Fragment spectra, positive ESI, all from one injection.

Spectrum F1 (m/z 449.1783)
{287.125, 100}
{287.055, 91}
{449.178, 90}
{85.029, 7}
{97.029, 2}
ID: C21H30NaO9+; most likely C21H30O9 as [M+Na]+. No structure assigned. (p = 0.99). tR 276 s.
Assigned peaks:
  449.178 C21H30NaO9+ precursor
  287.125 C15H20NaO4+
  85.029 C4H5O2+

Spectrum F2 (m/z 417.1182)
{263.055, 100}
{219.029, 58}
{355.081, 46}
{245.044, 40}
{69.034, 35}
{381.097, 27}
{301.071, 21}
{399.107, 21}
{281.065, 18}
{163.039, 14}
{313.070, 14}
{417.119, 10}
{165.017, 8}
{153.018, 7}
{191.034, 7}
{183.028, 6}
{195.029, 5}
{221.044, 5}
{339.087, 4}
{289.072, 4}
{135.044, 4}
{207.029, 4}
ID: Composition C21H21O9+; not identified further. Class: Flavonoids. (p = 1.00). tR 260 s.
Assigned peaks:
  417.119 C21H21O9+ precursor
  399.107 C21H19O8+
  381.097 C21H17O7+
  355.081 C19H15O7+
  339.087 C19H15O6+
  313.070 C17H13O6+
  301.071 C16H13O6+
  289.072 C15H13O6+
  281.065 C13H13O7+
  263.055 C13H11O6+
  245.044 C13H9O5+
  221.044 C11H9O5+
  219.029 C11H7O5+
  207.029 C10H7O5+
  195.029 C9H7O5+
  191.034 C10H7O4+
  183.028 C8H7O5+
  165.017 C8H5O4+
  163.039 C9H7O3+
  153.018 C7H5O4+
  135.044 C8H7O2+
  69.034 C4H5O+

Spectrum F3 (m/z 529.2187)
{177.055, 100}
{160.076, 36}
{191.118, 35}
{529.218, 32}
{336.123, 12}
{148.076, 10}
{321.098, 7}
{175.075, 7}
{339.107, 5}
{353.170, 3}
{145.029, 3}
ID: C27H33N2O9+; most likely C27H32N2O9 as [M+H]+. No structure assigned. Class: Organooxygen compounds. (p = 0.98). tR 256 s.
Assigned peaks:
  529.218 C27H33N2O9+ precursor
  339.107 C16H19O8+
  336.123 C20H18NO4+
  321.098 C16H17O7+
  191.118 C11H15N2O+
  177.055 C10H9O3+
  175.075 C11H11O2+
  160.076 C10H10NO+
  148.076 C9H10NO+

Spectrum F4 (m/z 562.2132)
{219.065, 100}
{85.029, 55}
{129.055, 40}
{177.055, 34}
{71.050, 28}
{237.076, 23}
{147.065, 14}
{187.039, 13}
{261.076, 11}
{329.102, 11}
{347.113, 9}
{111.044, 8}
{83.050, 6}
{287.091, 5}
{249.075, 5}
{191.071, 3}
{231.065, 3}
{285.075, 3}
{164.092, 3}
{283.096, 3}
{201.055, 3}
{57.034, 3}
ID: C24H36NO14+; most likely C24H32O14 as [M+NH4]+. No structure assigned. Class: Organooxygen compounds. (p = 1.00). tR 265 s.
Assigned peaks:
  287.091 C16H15O5+
  261.076 C14H13O5+
  249.075 C13H13O5+
  237.076 C12H13O5+
  219.065 C12H11O4+
  187.039 C11H7O3+
  177.055 C10H9O3+
  147.065 C6H11O4+
  129.055 C6H9O3+
  111.044 C6H7O2+
  85.029 C4H5O2+
  83.050 C5H7O+
  71.050 C4H7O+

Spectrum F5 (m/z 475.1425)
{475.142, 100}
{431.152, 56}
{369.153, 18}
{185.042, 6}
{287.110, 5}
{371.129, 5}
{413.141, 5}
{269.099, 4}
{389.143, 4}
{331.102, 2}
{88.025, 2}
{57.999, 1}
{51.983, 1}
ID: C18H28NaO13+; most likely C18H28O13 as [M+Na]+. No structure assigned. (p = 0.97). tR 238 s.
Assigned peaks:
  475.142 C18H28NaO13+ precursor
  431.152 C17H28NaO11+
  413.141 C17H26NaO10+
  389.143 C15H26NaO10+
  369.153 C16H26NaO8+
  287.110 C11H20NaO7+
  269.099 C11H18NaO6+
  185.042 C6H10NaO5+

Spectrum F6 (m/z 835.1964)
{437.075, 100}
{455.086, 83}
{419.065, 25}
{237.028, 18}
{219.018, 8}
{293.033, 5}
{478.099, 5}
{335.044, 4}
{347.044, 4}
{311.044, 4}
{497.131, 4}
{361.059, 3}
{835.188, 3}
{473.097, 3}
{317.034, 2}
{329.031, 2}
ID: No confident match or formula. tR 279 s.

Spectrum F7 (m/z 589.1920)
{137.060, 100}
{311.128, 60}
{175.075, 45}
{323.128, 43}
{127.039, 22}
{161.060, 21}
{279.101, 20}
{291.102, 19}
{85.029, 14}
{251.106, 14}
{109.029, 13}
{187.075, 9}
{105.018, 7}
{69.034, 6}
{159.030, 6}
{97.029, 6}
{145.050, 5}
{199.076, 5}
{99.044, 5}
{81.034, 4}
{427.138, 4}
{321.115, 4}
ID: Composition C29H33O13+; not identified further. (p = 0.99). tR 283 s.
Assigned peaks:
  323.128 C20H19O4+
  311.128 C19H19O4+
  291.102 C19H15O3+
  251.106 C17H15O2+
  199.076 C13H11O2+
  187.075 C12H11O2+
  175.075 C11H11O2+
  161.060 C10H9O2+
  159.030 C6H7O5+
  145.050 C6H9O4+
  137.060 C8H9O2+
  127.039 C6H7O3+
  109.029 C6H5O2+
  105.018 C3H5O4+
  99.044 C5H7O2+
  97.029 C5H5O2+
  85.029 C4H5O2+
  81.034 C5H5O+
  69.034 C4H5O+

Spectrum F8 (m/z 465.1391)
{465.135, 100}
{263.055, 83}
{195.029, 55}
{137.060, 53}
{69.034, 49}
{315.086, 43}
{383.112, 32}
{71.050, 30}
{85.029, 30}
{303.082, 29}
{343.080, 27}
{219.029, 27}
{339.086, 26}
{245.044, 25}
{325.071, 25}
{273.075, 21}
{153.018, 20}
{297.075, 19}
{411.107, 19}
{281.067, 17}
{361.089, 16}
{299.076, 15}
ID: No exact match. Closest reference: Astilbin, CC1OC(OC2C(=O)c3c(O)cc(O)cc3OC2c2ccc(O)c(O)c2)C(O)C(O)C1O ([M+H]+ 451.1235), shifted by +14.0157 (+CH2). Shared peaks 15, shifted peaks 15. Ion C22H25O11+, neutral C22H24O11. The link is tentative. tR 238 s.
Assigned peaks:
  465.135 C22H25O11+ precursor
  383.112 C21H19O7+
  339.086 C19H15O6+
  315.086 C17H15O6+
  273.075 C15H13O5+
  263.055 C13H11O6+
  245.044 C13H9O5+
  219.029 C11H7O5+
  195.029 C9H7O5+
  153.018 C7H5O4+
  137.060 C8H9O2+
  85.029 C4H5O2+
  71.050 C4H7O+
  69.034 C4H5O+

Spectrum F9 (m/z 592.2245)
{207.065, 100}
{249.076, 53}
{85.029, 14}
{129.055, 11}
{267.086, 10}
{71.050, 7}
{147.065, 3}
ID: C25H38NO15+; most likely C25H34O15 as [M+NH4]+. No structure assigned. Class: Benzofurans. (p = 0.99). tR 269 s.
Assigned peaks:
  267.086 C13H15O6+
  249.076 C13H13O5+
  207.065 C11H11O4+
  129.055 C6H9O3+
  85.029 C4H5O2+
  71.050 C4H7O+

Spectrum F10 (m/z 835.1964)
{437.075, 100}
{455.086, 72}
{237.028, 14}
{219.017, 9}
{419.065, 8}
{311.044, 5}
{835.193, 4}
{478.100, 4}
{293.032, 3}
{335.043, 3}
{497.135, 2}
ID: Unassigned. tR 280 s.

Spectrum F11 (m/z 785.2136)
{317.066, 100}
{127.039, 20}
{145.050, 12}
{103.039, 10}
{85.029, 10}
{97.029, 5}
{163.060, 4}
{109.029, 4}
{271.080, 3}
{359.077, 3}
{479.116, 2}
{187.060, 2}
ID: Composition C34H41O21+; not identified further. (p = 0.98). tR 257 s.
Assigned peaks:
  317.066 C16H13O7+
  163.060 C6H11O5+
  145.050 C6H9O4+
  127.039 C6H7O3+
  103.039 C4H7O3+
  97.029 C5H5O2+
  85.029 C4H5O2+

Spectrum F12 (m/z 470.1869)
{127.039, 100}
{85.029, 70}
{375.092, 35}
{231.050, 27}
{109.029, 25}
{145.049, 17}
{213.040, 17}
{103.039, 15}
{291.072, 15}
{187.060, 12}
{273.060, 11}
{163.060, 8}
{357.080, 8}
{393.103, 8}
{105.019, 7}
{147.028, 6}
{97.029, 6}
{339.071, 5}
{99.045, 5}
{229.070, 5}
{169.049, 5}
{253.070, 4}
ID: C18H32NO13+; most likely C18H28O13 as [M+NH4]+. No structure assigned. (p = 0.98). tR 238 s.
Assigned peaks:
  393.103 C15H21O12+
  375.092 C15H19O11+
  339.071 C15H15O9+
  291.072 C11H15O9+
  253.070 C12H13O6+
  231.050 C9H11O7+
  229.070 C10H13O6+
  213.040 C9H9O6+
  187.060 C8H11O5+
  169.049 C8H9O4+
  163.060 C6H11O5+
  147.028 C5H7O5+
  145.049 C6H9O4+
  127.039 C6H7O3+
  109.029 C6H5O2+
  105.019 C3H5O4+
  103.039 C4H7O3+
  99.045 C5H7O2+
  97.029 C5H5O2+
  85.029 C4H5O2+

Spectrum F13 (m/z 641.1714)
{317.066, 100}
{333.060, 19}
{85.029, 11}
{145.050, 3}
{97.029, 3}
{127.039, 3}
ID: C28H32O17, seen as [M+H]+. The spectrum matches RH-Mpap, COc1cc(O)c2c(=O)c(OC3OC(CO)C(O)C(O)C3OC3OC(CO)C(O)C(O)C3O)c(-c3ccc(O)c(O)c3)oc2c1 (MSI level 2). A positional isomer or stereoisomer could give the same spectrum. Belongs to Phenylpropanoids and polyketides > Flavonoids. tR 249 s.
Assigned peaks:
  317.066 C16H13O7+
  127.039 C6H7O3+
  97.029 C5H5O2+
  85.029 C4H5O2+

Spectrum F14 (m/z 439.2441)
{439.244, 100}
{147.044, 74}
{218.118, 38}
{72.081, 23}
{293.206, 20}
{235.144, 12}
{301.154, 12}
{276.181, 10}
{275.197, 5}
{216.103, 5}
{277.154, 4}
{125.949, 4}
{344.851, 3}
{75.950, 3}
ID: Unassigned. tR 264 s.

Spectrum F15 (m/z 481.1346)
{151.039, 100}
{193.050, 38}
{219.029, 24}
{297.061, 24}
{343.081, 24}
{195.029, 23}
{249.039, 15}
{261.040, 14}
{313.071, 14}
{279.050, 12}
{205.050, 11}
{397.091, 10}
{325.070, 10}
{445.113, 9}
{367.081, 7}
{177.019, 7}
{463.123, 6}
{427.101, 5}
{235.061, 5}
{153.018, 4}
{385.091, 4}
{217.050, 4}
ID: C22H25O12+; most likely C22H24O12 as [M+H]+. No structure assigned. (p = 0.98). tR 255 s.
Assigned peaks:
  463.123 C22H23O11+
  445.113 C22H21O10+
  397.091 C21H17O8+
  385.091 C20H17O8+
  367.081 C20H15O7+
  343.081 C18H15O7+
  313.071 C17H13O6+
  297.061 C13H13O8+
  279.050 C13H11O7+
  261.040 C13H9O6+
  249.039 C12H9O6+
  235.061 C12H11O5+
  219.029 C11H7O5+
  205.050 C11H9O4+
  195.029 C9H7O5+
  193.050 C10H9O4+
  177.019 C9H5O4+
  153.018 C7H5O4+
  151.039 C8H7O3+

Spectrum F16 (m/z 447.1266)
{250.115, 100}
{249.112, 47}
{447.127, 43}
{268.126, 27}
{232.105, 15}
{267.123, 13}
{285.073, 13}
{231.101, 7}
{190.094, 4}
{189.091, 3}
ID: No annotation. tR 250 s.

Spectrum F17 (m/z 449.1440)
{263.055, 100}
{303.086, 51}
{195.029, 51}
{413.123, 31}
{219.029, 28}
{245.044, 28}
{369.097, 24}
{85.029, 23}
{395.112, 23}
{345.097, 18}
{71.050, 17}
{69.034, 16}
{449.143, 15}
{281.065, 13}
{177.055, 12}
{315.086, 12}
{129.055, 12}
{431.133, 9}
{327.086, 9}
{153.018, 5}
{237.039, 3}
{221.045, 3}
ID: Composition C22H25O10+; not identified further. Class: Flavonoids. (p = 1.00). tR 286 s.
Assigned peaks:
  449.143 C22H25O10+ precursor
  431.133 C22H23O9+
  413.123 C22H21O8+
  395.112 C22H19O7+
  369.097 C20H17O7+
  345.097 C18H17O7+
  327.086 C18H15O6+
  315.086 C17H15O6+
  303.086 C16H15O6+
  281.065 C13H13O7+
  263.055 C13H11O6+
  245.044 C13H9O5+
  219.029 C11H7O5+
  195.029 C9H7O5+
  177.055 C10H9O3+
  153.018 C7H5O4+
  129.055 C6H9O3+
  85.029 C4H5O2+
  71.050 C4H7O+
  69.034 C4H5O+

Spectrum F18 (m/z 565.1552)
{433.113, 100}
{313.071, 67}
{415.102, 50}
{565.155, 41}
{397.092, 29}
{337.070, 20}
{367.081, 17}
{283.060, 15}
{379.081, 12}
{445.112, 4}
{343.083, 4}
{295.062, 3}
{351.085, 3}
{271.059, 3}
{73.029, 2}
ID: C26H29O14+; most likely C26H28O14 as [M+H]+. No structure assigned. (p = 1.00). tR 258 s.
Assigned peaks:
  565.155 C26H29O14+ precursor
  433.113 C21H21O10+
  415.102 C21H19O9+
  397.092 C21H17O8+
  367.081 C20H15O7+
  337.070 C19H13O6+
  313.071 C17H13O6+
  283.060 C16H11O5+
Structure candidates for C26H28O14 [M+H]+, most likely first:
  O=c1cc(-c2ccc(O)cc2)oc2c(C3OC(CO)C(O)C(O)C3OC3OCC(O)C(O)C3O)c(O)cc(O)c12 34%
  Isovitexin 2''-O-arabinoside, O=c1cc(-c2ccc(O)cc2)oc2cc(O)c(C3OC(CO)C(O)C(O)C3OC3OCC(O)C(O)C3O)c(O)c12 13%
  none of these 53%

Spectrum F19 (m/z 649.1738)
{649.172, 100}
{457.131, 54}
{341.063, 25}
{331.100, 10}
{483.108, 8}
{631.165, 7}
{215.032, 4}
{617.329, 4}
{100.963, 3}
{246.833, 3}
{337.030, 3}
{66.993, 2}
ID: C28H34NaO16+; most likely C28H34O16 as [M+Na]+. No structure assigned. Class: Flavonoids. (p = 0.99). tR 270 s.
Assigned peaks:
  649.172 C28H34NaO16+ precursor
  631.165 C28H32NaO15+
  457.131 C18H26NaO12+
  341.063 C16H14NaO7+
  331.100 C12H20NaO9+
  215.032 C10H8NaO4+

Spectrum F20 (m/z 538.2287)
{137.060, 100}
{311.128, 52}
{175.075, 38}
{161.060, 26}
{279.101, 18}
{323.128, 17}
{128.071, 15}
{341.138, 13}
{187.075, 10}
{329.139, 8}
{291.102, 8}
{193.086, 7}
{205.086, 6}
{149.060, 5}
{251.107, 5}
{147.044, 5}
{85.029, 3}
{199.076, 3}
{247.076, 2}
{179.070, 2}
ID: Composition C26H36NO11+; not identified further. Class: 2-arylbenzofuran flavonoids. (p = 1.00). tR 265 s.
Assigned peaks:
  341.138 C20H21O5+
  329.139 C19H21O5+
  311.128 C19H19O4+
  291.102 C19H15O3+
  279.101 C18H15O3+
  251.107 C17H15O2+
  205.086 C12H13O3+
  193.086 C11H13O3+
  187.075 C12H11O2+
  175.075 C11H11O2+
  161.060 C10H9O2+
  149.060 C9H9O2+
  147.044 C9H7O2+
  137.060 C8H9O2+

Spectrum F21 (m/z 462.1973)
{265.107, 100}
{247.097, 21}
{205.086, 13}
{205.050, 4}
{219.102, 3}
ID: C20H32NO11+; most likely C20H28O11 as [M+NH4]+. No structure assigned. (p = 0.99). tR 253 s.
Assigned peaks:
  265.107 C14H17O5+
  247.097 C14H15O4+
  205.086 C12H13O3+
  205.050 C11H9O4+

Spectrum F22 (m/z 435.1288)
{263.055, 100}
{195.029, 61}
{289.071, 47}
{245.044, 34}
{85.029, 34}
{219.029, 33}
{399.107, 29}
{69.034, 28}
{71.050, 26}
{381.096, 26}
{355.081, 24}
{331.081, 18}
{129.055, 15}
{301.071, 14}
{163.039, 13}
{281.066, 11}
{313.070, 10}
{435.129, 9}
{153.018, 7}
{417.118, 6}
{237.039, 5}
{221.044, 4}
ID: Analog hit: Iriflophenone 2-O-alpha-rhamnoside | CC1OC(Oc2cc(O)cc(O)c2C(=O)c2ccc(O)cc2)C(O)C(O)C1O | [M+H]+ | delta +42.0106 | +C2H2O. (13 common, 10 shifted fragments) So [M+H]+ of C21H22O10. The link is tentative. tR 260 s.
Assigned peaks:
  435.129 C21H23O10+ precursor
  417.118 C21H21O9+
  399.107 C21H19O8+
  381.096 C21H17O7+
  355.081 C19H15O7+
  331.081 C17H15O7+
  313.070 C17H13O6+
  289.071 C15H13O6+
  263.055 C13H11O6+
  245.044 C13H9O5+
  237.039 C11H9O6+
  219.029 C11H7O5+
  195.029 C9H7O5+
  163.039 C9H7O3+
  153.018 C7H5O4+
  129.055 C6H9O3+
  85.029 C4H5O2+
  71.050 C4H7O+
  69.034 C4H5O+

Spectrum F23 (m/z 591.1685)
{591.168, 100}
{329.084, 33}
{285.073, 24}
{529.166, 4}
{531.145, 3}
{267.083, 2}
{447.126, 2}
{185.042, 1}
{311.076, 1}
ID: C26H32NaO14+; most likely C26H32O14 as [M+Na]+. No structure assigned. (p = 0.99). tR 264 s.
Assigned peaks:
  591.168 C26H32NaO14+ precursor
  447.126 C20H24NaO10+
  329.084 C12H18NaO9+
  285.073 C14H14NaO5+
  185.042 C6H10NaO5+

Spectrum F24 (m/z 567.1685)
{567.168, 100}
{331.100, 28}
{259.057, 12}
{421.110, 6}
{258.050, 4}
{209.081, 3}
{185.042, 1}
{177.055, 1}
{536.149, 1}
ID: C24H32NaO14+; most likely C24H32O14 as [M+Na]+. No structure assigned. (p = 0.97). tR 265 s.
Assigned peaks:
  567.168 C24H32NaO14+ precursor
  421.110 C18H22NaO10+
  331.100 C12H20NaO9+
  259.057 C12H12NaO5+
  258.050 C12H11NaO5+•
  209.081 C11H13O4+

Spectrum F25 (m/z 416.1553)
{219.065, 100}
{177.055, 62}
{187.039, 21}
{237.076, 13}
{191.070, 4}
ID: C18H26NO10+; most likely C18H22O10 as [M+NH4]+. No structure assigned. Class: Organooxygen compounds. (p = 1.00). tR 278 s.
Assigned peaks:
  237.076 C12H13O5+
  219.065 C12H11O4+
  187.039 C11H7O3+
  177.055 C10H9O3+
Structure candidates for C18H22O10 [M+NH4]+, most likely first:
  Picraquassioside A, COc1c(CCC(=O)O)c(OC2OC(CO)C(O)C(O)C2O)cc2occc12 9%
  COc1cc2occc2c(OC2OC(CO)C(O)C(O)C2O)c1CCC(=O)O 5%
  none of these 86%

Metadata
Organism: Citrus limonia
Instrument: Orbitrap Fusion
Material: leaf
Setting: botanical garden, adult live plants
Project: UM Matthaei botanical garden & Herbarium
Tags: Plant peptides
Repository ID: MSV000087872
